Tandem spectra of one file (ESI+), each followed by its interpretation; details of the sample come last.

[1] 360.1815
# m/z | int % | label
163.0750 | 100 | C10H11O2+ (loss of C10H15NO3)
105.0331 | 29 | C7H5O+
164.0787 | 17 | 
156.1366 | 12 | 
181.0503 | 8 | C9H9O4+ (loss of C11H17NO)
358.2254 | 8 | 
132.1212 | 7 | 
140.1098 | 7 | 
268.0839 | 6 | 
271.0309 | 6 | 
171.0624 | 6 | 
343.1263 | 6 | 
343.1501 | 6 | 
228.1386 | 6 | C15H18NO+ (loss of C5H8O4)
343.2257 | 6 | 
96.0533 | 6 | 
107.0857 | 6 | C8H11+
142.1214 | 6 | 
224.0914 | 6 | C11H14NO4+ (loss of C9H12O)
239.1368 | 6 | 
342.2027 | 6 | 
358.2668 | 6 | 
75.0241 | 5 | 
277.1355 | 5 | 
165.0302 | 5 | 
177.0864 | 5 | 
241.9361 | 5 | 
305.2473 | 5 | 
306.2066 | 5 | 
116.8495 | 5 | 
159.0788 | 5 | 
185.0786 | 5 | 
189.1272 | 5 | C13H17O+ (loss of C7H9NO4)
207.0446 | 5 | 
215.1395 | 5 | 
299.0865 | 5 | 
Interpretation: The ion is C20H26NO5+. It comes off at 2.0 min.

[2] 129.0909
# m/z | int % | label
111.0807 | 100 | C7H11O+ (loss of H2O)
129.0910 | 52 | C7H13O2+ precursor
83.0872 | 48 | 
87.0796 | 21 | C5H11O+ (loss of C2H2O)
116.0065 | 19 | 
112.0521 | 18 | 
111.0464 | 16 | 
102.0937 | 16 | 
113.0591 | 16 | C6H9O2+ (loss of CH4)
117.1225 | 10 | 
Interpretation: Ion C7H13O2+, likely [M+H]+ of C7H12O2; structure open. It comes off at 2.1 min.
Possible structures for C7H12O2 [M+H]+ (probability): 5-propyloxolan-2-one, CCCC1CCC(=O)O1 (0.18) | 2-heptenoic acid, CCCCC=CC(=O)O (0.08) | CC1CCC(=O)OC1C (0.05) | 2,6-Heptanedione, CC(=O)CCCC(C)=O (0.03) | other (0.66)

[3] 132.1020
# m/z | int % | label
86.0966 | 100 | C5H12N+ (loss of CH2O2)
132.1026 | 100 | C6H14NO2+ precursor
102.0912 | 14 | C5H12NO+ (loss of CH2O)
113.9631 | 13 | 
78.9323 | 12 | 
94.8569 | 1 | 
Interpretation: Ion C6H14NO2+, likely [M+H]+ of C6H13NO2; structure open. Class: Carboxylic acids and derivatives. It comes off at 2.6 min.
Possible structures for C6H13NO2 [M+H]+ (probability): Isoleucine, CCC(C)C(N)C(=O)O (0.26) | Leucine, CC(C)CC(N)C(=O)O (0.04) | other (0.70)

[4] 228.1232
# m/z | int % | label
149.0595 | 100 | C9H9O2+ (loss of C2H9NO2)
211.0966 | 46 | C11H15O4+ (loss of NH3)
105.0341 | 29 | C7H5O+ (loss of C4H13NO3)
127.0764 | 14 | C7H11O2+ (loss of C4H7NO2)
109.0990 | 11 | 
209.1547 | 9 | 
150.0641 | 8 | 
133.1007 | 7 | C10H13+ (loss of CH5NO4)
95.0492 | 7 | C6H7O+ (loss of C5H11NO3)
125.1017 | 6 | 
127.1115 | 6 | C8H15O+ (loss of C3H3NO3)
209.0820 | 6 | 
212.1039 | 6 | 
168.9807 | 5 | 
123.0419 | 5 | 
191.1826 | 5 | 
147.1215 | 5 | 
111.0694 | 5 | 
148.1221 | 4 | 
173.1388 | 4 | 
169.1177 | 4 | 
217.0795 | 4 | 
191.1387 | 4 | 
135.0790 | 4 | 
149.1278 | 4 | 
163.1101 | 4 | 
86.1010 | 4 | 
131.0879 | 4 | 
176.1219 | 4 | 
100.0447 | 4 | 
95.0814 | 4 | 
192.1761 | 4 | 
79.0540 | 3 | 
210.1570 | 3 | 
159.0935 | 3 | 
177.0914 | 3 | 
Interpretation: Ion C11H18NO4+, likely [M+NH4]+ of C11H14O4; structure open. Class: Benzene and substituted derivatives. It comes off at 3.6 min.
Possible structures for C11H14O4 [M+NH4]+ (probability): 2-(2-Hydroxyethoxy)ethyl benzoate, O=C(OCCOCCO)c1ccccc1 (0.51) | other (0.49)

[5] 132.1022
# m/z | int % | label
132.1023 | 100 | C6H14NO2+ precursor
86.0970 | 46 | C5H12N+ (loss of CH2O2)
105.0731 | 13 | 
96.1019 | 11 | 
87.0982 | 8 | 
92.1219 | 3 | 
Interpretation: Ion C6H14NO2+, likely [M+H]+ of C6H13NO2; structure open. Class: Carboxylic acids and derivatives. It comes off at 3.8 min.
Possible structures for C6H13NO2 [M+H]+ (probability): Isoleucine, CCC(C)C(N)C(=O)O (0.26) | Leucine, CC(C)CC(N)C(=O)O (0.04) | other (0.70)

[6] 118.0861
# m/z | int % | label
118.0866 | 100 | C5H12NO2+ precursor
87.0444 | 17 | C4H7O2+ (loss of CH5N)
98.0979 | 13 | 
100.0766 | 12 | C5H10NO+ (loss of H2O)
115.0536 | 12 | 
Interpretation: The ion is C5H12NO2+. It comes off at 3.9 min.

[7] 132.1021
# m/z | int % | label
132.1017 | 100 | C6H14NO2+ precursor
86.0964 | 61 | C5H12N+ (loss of CH2O2)
95.1010 | 10 | 
87.1168 | 10 | 
115.0537 | 9 | 
115.0771 | 8 | 
87.1001 | 8 | 
125.0530 | 6 | 
81.0873 | 5 | 
113.9582 | 4 | 
Interpretation: Ion C6H14NO2+, likely [M+H]+ of C6H13NO2; structure open. Class: Carboxylic acids and derivatives. It comes off at 4.4 min.
Possible structures for C6H13NO2 [M+H]+ (probability): Leucine, CC(C)CC(N)C(=O)O (0.26) | Isoleucine, CCC(C)C(N)C(=O)O (0.04) | other (0.70)

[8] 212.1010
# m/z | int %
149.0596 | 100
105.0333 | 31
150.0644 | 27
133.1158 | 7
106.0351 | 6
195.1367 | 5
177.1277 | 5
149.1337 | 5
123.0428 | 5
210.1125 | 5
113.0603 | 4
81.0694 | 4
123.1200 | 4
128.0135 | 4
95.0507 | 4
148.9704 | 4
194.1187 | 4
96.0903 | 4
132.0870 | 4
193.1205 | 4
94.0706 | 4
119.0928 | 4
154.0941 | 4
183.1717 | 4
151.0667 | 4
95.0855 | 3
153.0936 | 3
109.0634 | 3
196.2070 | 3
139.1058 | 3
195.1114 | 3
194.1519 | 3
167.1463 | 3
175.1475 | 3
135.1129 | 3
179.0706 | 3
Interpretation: No annotation. It comes off at 4.6 min.

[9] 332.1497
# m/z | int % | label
149.0595 | 100 | C9H9O2+ (loss of C9H13NO3)
150.0619 | 23 | 
279.2311 | 13 | 
105.0329 | 8 | C7H5O+
155.1033 | 5 | 
297.2397 | 4 | 
315.1174 | 4 | 
243.2115 | 4 | 
141.1281 | 4 | 
280.2378 | 4 | 
208.1157 | 3 | 
153.0906 | 3 | 
97.0141 | 3 | 
143.1092 | 3 | 
231.1599 | 3 | 
173.1152 | 3 | 
233.0708 | 3 | 
250.1140 | 3 | 
103.0192 | 3 | 
288.1294 | 3 | 
173.0936 | 3 | 
212.1121 | 3 | 
97.1003 | 3 | 
103.8541 | 3 | 
219.0563 | 3 | 
111.1135 | 3 | 
113.0964 | 3 | 
125.1041 | 3 | 
181.0871 | 3 | 
211.0625 | 3 | 
233.2252 | 3 | 
295.1426 | 3 | 
149.0067 | 3 | 
226.0835 | 3 | 
261.9099 | 3 | 
157.1242 | 2 | 
Interpretation: The ion is C18H22NO5+. It comes off at 4.9 min.

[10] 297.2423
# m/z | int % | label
279.2330 | 100 | C18H31O2+ (loss of H2O)
261.2218 | 42 | C18H29O+ (loss of 2 H2O)
297.2405 | 28 | C18H33O3+ precursor
233.2272 | 25 | C17H29+ (loss of CH2O2 + H2O)
280.2371 | 21 | 
127.1125 | 20 | C8H15O+ (loss of C10H18O2)
121.1002 | 19 | C9H13+ (loss of C9H20O3)
243.2119 | 16 | C18H27+ (loss of 3 H2O)
133.0635 | 16 | 
234.2297 | 13 | 
135.1183 | 13 | 
95.0847 | 12 | C7H11+
107.0837 | 12 | 
111.0822 | 9 | 
109.1008 | 9 | C8H13+ (loss of C10H20O3)
244.2133 | 9 | 
153.1263 | 9 | 
119.0857 | 8 | C9H11+ (loss of C9H22O3)
257.2501 | 8 | 
128.1137 | 8 | 
93.0712 | 7 | 
179.1447 | 7 | 
113.0961 | 7 | C7H13O+ (loss of C11H20O2)
181.1217 | 7 | C11H17O2+ (loss of C7H16O)
137.1295 | 7 | 
133.0995 | 6 | 
281.2383 | 6 | 
157.0876 | 6 | 
175.0986 | 6 | 
191.1765 | 6 | 
151.1460 | 6 | 
279.1922 | 5 | 
147.1205 | 5 | 
223.1698 | 5 | C14H23O2+ (loss of C4H10O)
112.9313 | 5 | 
129.0522 | 5 | 
Interpretation: The ion is C18H33O3+. It comes off at 5.0 min.

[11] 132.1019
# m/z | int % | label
132.1011 | 100 | C6H14NO2+ precursor
86.0960 | 94 | C5H12N+ (loss of CH2O2)
113.9666 | 33 | 
Interpretation: Ion C6H14NO2+, likely [M+H]+ of C6H13NO2; structure open. Class: Carboxylic acids and derivatives. It comes off at 5.6 min.
Possible structures for C6H13NO2 [M+H]+ (probability): Leucine, CC(C)CC(N)C(=O)O (0.23) | Isoleucine, CCC(C)C(N)C(=O)O (0.10) | other (0.67)

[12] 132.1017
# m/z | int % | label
132.1022 | 100 | C6H14NO2+ precursor
86.0955 | 91 | C5H12N+ (loss of CH2O2)
120.0252 | 16 | 
113.9624 | 14 | 
87.0963 | 4 | 
105.0650 | 3 | 
Interpretation: Ion C6H14NO2+, likely [M+H]+ of C6H13NO2; structure open. Class: Carboxylic acids and derivatives. It comes off at 5.6 min.
Possible structures for C6H13NO2 [M+H]+ (probability): Leucine, CC(C)CC(N)C(=O)O (0.31) | Isoleucine, CCC(C)C(N)C(=O)O (0.06) | other (0.63)

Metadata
Organism or sample type: Homo sapiens
Instrument: maXis
Preparation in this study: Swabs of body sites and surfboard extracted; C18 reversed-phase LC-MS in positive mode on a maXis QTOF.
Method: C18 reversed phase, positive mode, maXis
Material: skin swab: Mouth
Title: Surferbiome Ireland
